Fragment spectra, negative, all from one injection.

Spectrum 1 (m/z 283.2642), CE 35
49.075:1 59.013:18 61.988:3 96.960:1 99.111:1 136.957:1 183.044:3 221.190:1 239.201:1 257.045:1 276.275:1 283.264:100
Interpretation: Composition C18H35O2-; not identified further. RT 1.5 min.
Peaks:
- 59.013 C2H3O2-
- 221.190 C15H25O-
- 239.201 C15H27O2-
- 283.264 precursor

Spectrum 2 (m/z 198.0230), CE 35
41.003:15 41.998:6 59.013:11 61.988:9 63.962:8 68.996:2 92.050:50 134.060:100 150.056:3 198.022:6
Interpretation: Composition C8H8NO3S-; not identified further. Class: Benzene and substituted derivatives. RT 1.4 min.
Peaks:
- 41.003 C2HO-
- 41.998 CNO-
- 59.013 C2H3O2-
- 92.050 C6H6N-
- 134.060 C8H8NO-
- 198.022 precursor

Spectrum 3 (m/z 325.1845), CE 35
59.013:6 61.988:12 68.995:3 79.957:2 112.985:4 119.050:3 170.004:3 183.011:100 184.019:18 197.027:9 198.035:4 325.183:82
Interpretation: Composition C18H29O3S-; not identified further. Class: Benzene and substituted derivatives. RT 1.5 min.
Peaks:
- 59.013 C2H3O2-
- 183.011 C8H7O3S-
- 184.019 C8H8O3S-•
- 197.027 C9H9O3S-
- 325.183 precursor

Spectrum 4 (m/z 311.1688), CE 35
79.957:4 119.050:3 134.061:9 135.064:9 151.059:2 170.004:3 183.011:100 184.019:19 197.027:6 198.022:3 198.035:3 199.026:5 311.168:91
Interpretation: C17H27O3S-; most likely C17H28O3S as [M-H]-. No structure assigned. Class: Benzene and substituted derivatives. RT 1.4 min.
Peaks:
- 183.011 C8H7O3S-
- 184.019 C8H8O3S-•
- 197.027 C9H9O3S-
- 311.168 precursor
Possible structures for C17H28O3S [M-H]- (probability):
- 4-undecan-3-ylbenzenesulfonic acid, CCCCCCCCC(CC)c1ccc(S(=O)(=O)O)cc1: 13%
- 4-undecan-6-ylbenzenesulfonic acid, CCCCCC(CCCCC)c1ccc(S(=O)(=O)O)cc1: 11%
- C11-LAS, CCCCCCC(CCCC)c1ccc(S(=O)(=O)O)cc1: 7%
- 4-undecan-2-ylbenzenesulfonic acid, CCCCCCCCCC(C)c1ccc(S(=O)(=O)O)cc1: 7%
- other: 62%

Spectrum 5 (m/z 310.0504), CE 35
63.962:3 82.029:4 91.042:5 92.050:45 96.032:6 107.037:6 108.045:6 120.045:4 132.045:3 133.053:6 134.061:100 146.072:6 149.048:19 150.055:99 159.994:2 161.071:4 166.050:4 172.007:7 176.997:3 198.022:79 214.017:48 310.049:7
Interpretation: C12H12N3O5S-; most likely C12H13N3O5S as [M-H]-. No structure assigned. Class: Benzene and substituted derivatives. RT 1.5 min.
Peaks:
- 82.029 C4H4NO-
- 92.050 C6H6N-
- 108.045 C6H6NO-
- 134.061 C8H8NO-
- 146.072 C8H8N3-
- 149.048 C8H7NO2-•
- 150.055 C8H8NO2-
- 161.071 C9H9N2O-
- 166.050 C8H8NO3-
- 172.007 C6H6NO3S-
- 198.022 C8H8NO3S-
- 214.017 C8H8NO4S-
- 310.049 precursor
Possible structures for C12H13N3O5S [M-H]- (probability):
- N4-acetyl-5-hydroxysulfamethoxazole*, CC(=O)Nc1ccc(S(=O)(=O)Nc2cc(CO)on2)cc1: 30%
- COc1cc(NS(=O)(=O)c2ccc(NC(C)=O)cc2)no1 (in silico): 3%
- other: 67%

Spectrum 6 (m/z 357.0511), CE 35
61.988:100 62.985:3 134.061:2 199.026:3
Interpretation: Best ion formula, uncertain: C12H13N4O7S-. RT 1.3 min.

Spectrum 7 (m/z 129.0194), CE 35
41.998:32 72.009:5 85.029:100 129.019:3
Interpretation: C5H5O4-; most likely C5H6O4 as [M-H]-. No structure assigned. RT 1.5 min.
Peaks:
- 85.029 C4H5O2-
- 129.019 precursor

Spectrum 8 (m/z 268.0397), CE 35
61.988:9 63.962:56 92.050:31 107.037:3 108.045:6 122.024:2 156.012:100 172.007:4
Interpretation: C10H10N3O4S-; most likely C10H11N3O4S as [M-H]-. No structure assigned. Class: Benzene and substituted derivatives. RT 1.3 min.
Peaks:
- 92.050 C6H6N-
- 108.045 C6H6NO-
- 156.012 C6H6NO2S-
- 172.007 C6H6NO3S-
Possible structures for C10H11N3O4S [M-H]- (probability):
- 5-Hydroxysulfamethoxazole, Nc1ccc(S(=O)(=O)Nc2cc(CO)on2)cc1: 12%
- other: 88%

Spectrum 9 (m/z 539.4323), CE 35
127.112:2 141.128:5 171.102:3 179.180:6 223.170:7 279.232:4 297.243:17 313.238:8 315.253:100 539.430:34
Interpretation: C32H59O6-; most likely C32H60O6 as [M-H]-. No structure assigned. Class: Fatty Acyls. RT 1.3 min.
Peaks:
- 141.128 C9H17O-
- 179.180 C13H23-
- 223.170 C14H23O2-
- 279.232 C18H31O2-
- 297.243 C18H33O3-
- 313.238 C18H33O4-
- 315.253 C18H35O4-
- 539.430 precursor

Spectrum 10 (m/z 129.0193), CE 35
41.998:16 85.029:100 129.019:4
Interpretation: C5H5O4-; most likely C5H6O4 as [M-H]-. No structure assigned. RT 1.4 min.
Peaks:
- 85.029 C4H5O2-
- 129.019 precursor
Possible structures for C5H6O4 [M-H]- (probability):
- Itaconic acid, C=C(CC(=O)O)C(=O)O: 38%
- O=C1CCC(C(=O)O)O1: 7%
- 3-hydroxy-4-oxopent-2-enoic acid, CC(=O)C(O)=CC(=O)O: 7%
- other: 48%

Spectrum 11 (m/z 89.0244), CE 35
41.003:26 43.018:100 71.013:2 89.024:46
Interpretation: Composition C3H5O3-; not identified further. RT 1.5 min.
Peaks:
- 41.003 C2HO-
- 43.018 C2H3O-
- 89.024 precursor

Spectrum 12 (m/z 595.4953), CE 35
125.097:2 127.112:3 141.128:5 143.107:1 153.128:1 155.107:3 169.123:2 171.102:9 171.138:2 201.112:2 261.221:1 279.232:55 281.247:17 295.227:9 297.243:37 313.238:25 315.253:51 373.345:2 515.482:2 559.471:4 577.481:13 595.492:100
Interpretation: Composition C36H67O6-; not identified further. Class: Fatty Acyls. RT 1.3 min.
Peaks:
- 125.097 C8H13O-
- 127.112 C8H15O-
- 141.128 C9H17O-
- 155.107 C9H15O2-
- 171.102 C9H15O3-
- 279.232 C18H31O2-
- 281.247 C18H33O2-
- 295.227 C18H31O3-
- 297.243 C18H33O3-
- 313.238 C18H33O4-
- 315.253 C18H35O4-
- 373.345 C26H45O-
- 559.471 C36H63O4-
- 577.481 C36H65O5-
- 595.492 precursor

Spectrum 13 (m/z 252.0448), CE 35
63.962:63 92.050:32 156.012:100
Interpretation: C10H10N3O3S-; most likely C10H11N3O3S as [M-H]-. No structure assigned. Class: Benzene and substituted derivatives. RT 1.5 min.
Peaks:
- 92.050 C6H6N-
- 156.012 C6H6NO2S-

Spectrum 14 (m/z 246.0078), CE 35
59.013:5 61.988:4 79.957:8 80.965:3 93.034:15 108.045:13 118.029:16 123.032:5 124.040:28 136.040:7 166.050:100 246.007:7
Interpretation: C8H8NO6S-; most likely C8H9NO6S as [M-H]-. No structure assigned. Class: Organic sulfuric acids and derivatives. RT 1.4 min.
Peaks:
- 59.013 C2H3O2-
- 93.034 C6H5O-
- 108.045 C6H6NO-
- 118.029 C7H4NO-
- 124.040 C6H6NO2-
- 136.040 C7H6NO2-
- 166.050 C8H8NO3-
- 246.007 precursor

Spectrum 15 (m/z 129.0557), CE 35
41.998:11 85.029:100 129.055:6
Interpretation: Composition C6H9O3-; not identified further. RT 1.4 min.
Peaks:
- 85.029 C4H5O2-
- 129.055 precursor

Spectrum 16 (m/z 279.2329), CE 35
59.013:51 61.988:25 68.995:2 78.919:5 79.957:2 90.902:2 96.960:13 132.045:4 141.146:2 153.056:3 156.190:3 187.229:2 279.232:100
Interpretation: Composition C18H31O2-; not identified further. RT 1.5 min.
Peaks:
- 59.013 C2H3O2-
- 279.232 precursor

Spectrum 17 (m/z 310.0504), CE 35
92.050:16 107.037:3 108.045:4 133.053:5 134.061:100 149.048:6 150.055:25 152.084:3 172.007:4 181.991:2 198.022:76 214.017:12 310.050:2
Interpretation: C12H12N3O5S-; most likely C12H13N3O5S as [M-H]-. No structure assigned. Class: Benzene and substituted derivatives. RT 1.4 min.
Peaks:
- 92.050 C6H6N-
- 134.061 C8H8NO-
- 150.055 C8H8NO2-
- 172.007 C6H6NO3S-
- 198.022 C8H8NO3S-
- 214.017 C8H8NO4S-
- 310.050 precursor
Possible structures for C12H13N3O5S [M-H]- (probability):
- N4-acetyl-5-hydroxysulfamethoxazole*, CC(=O)Nc1ccc(S(=O)(=O)Nc2cc(CO)on2)cc1: 32%
- COc1cc(NS(=O)(=O)c2ccc(NC(C)=O)cc2)no1 (in silico): 3%
- other: 65%

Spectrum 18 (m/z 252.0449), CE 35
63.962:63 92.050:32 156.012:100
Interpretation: C10H10N3O3S-; most likely C10H11N3O3S as [M-H]-. No structure assigned. Class: Benzene and substituted derivatives. RT 1.4 min.
Peaks:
- 92.050 C6H6N-
- 156.012 C6H6NO2S-

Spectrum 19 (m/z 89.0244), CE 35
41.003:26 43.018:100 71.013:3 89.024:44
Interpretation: Composition C3H5O3-; not identified further. RT 1.4 min.
Peaks:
- 41.003 C2HO-
- 43.018 C2H3O-
- 89.024 precursor

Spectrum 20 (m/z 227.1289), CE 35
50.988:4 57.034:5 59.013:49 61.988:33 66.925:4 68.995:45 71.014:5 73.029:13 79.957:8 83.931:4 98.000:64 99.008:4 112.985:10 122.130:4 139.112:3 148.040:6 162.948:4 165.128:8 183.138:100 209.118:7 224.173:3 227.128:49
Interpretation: Composition C12H19O4-; not identified further. RT 1.5 min.
Peaks:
- 57.034 C3H5O-
- 59.013 C2H3O2-
- 71.014 C3H3O2-
- 73.029 C3H5O2-
- 98.000 C4H2O3-•
- 99.008 C4H3O3-
- 165.128 C11H17O-
- 183.138 C11H19O2-
- 209.118 C12H17O3-
- 227.128 precursor

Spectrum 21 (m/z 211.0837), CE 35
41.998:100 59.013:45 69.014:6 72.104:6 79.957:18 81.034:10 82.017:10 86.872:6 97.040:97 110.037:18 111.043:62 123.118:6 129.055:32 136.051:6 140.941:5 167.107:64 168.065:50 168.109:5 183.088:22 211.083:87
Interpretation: C8H11N4O3-; most likely C8H12N4O3 as [M-H]-. No structure assigned. RT 1.5 min.
Peaks:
- 41.998 CNO-
- 59.013 C2H3O2-
- 81.034 C5H5O-
- 82.017 C3H2N2O-•
- 97.040 C4H5N2O-
- 110.037 C6H6O2-•
- 111.043 C4H5N3O-•
- 129.055 C6H9O3-
- 136.051 C6H6N3O-
- 168.065 C6H8N4O2-•
- 183.088 C7H11N4O2-
- 211.083 precursor
Possible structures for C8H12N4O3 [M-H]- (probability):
- CN(C=O)c1c(N)n(C)c(=O)n(C)c1=O: 23%
- other: 77%

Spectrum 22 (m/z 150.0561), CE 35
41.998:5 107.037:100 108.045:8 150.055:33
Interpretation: Composition C8H8NO2-; not identified further. RT 1.3 min.
Peaks:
- 41.998 CNO-
- 107.037 C6H5NO-•
- 108.045 C6H6NO-
- 150.055 precursor

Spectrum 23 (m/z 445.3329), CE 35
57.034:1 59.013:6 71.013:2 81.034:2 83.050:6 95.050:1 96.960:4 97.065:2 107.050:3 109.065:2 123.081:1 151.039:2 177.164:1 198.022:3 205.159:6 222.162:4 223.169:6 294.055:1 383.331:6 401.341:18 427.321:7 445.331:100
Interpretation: C28H45O4-; most likely C28H46O4 as [M-H]-. No structure assigned. RT 1.3 min.
Peaks:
- 57.034 C3H5O-
- 59.013 C2H3O2-
- 71.013 C3H3O2-
- 81.034 C5H5O-
- 83.050 C5H7O-
- 95.050 C6H7O-
- 97.065 C6H9O-
- 107.050 C7H7O-
- 109.065 C7H9O-
- 123.081 C8H11O-
- 151.039 C8H7O3-
- 177.164 C13H21-
- 205.159 C14H21O-
- 222.162 C14H22O2-•
- 223.169 C14H23O2-
- 383.331 C27H43O-
- 401.341 C27H45O2-
- 427.321 C28H43O3-
- 445.331 precursor

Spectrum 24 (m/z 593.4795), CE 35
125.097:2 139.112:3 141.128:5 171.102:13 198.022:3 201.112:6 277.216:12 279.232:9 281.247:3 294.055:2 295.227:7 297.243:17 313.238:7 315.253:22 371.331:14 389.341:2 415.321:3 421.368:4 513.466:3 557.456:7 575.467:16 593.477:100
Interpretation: C36H65O6-; most likely C36H66O6 as [M-H]-. No structure assigned. Class: Fatty Acyls. RT 1.3 min.
Peaks:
- 125.097 C8H13O-
- 139.112 C9H15O-
- 141.128 C9H17O-
- 171.102 C9H15O3-
- 201.112 C10H17O4-
- 277.216 C18H29O2-
- 279.232 C18H31O2-
- 281.247 C18H33O2-
- 295.227 C18H31O3-
- 297.243 C18H33O3-
- 313.238 C18H33O4-
- 315.253 C18H35O4-
- 371.331 C26H43O-
- 389.341 C26H45O2-
- 513.466 C35H61O2-
- 557.456 C36H61O4-
- 575.467 C36H63O5-
- 593.477 precursor

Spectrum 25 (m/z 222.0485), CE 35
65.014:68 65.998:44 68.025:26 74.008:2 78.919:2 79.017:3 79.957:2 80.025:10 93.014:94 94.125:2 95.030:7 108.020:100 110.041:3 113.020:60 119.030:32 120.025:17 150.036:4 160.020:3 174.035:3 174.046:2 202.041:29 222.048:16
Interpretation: Composition C10H6F2N3O-; not identified further. RT 1.3 min.
Peaks:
- 65.014 C3HN2-
- 65.998 C3NO-
- 80.025 C3H2N3-
- 95.030 C6H4F-
- 108.020 C4H2N3O-
- 113.020 C6H3F2-
- 119.030 C8H4F-
- 120.025 C7H3FN-
- 150.036 C8H5FNO-
- 202.041 C10H5FN3O-
- 222.048 precursor

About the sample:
Species: Homo sapiens
MS platform: Thermo Orbitrap Fusion Lumos Tribrid
Study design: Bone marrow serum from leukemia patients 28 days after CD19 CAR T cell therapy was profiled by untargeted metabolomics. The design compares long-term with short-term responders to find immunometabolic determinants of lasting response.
Treatment: CD19 CAR T cell therapy
Method: HILIC negative
Time: day 28 after CAR T infusion
Material: bone marrow serum
Clinical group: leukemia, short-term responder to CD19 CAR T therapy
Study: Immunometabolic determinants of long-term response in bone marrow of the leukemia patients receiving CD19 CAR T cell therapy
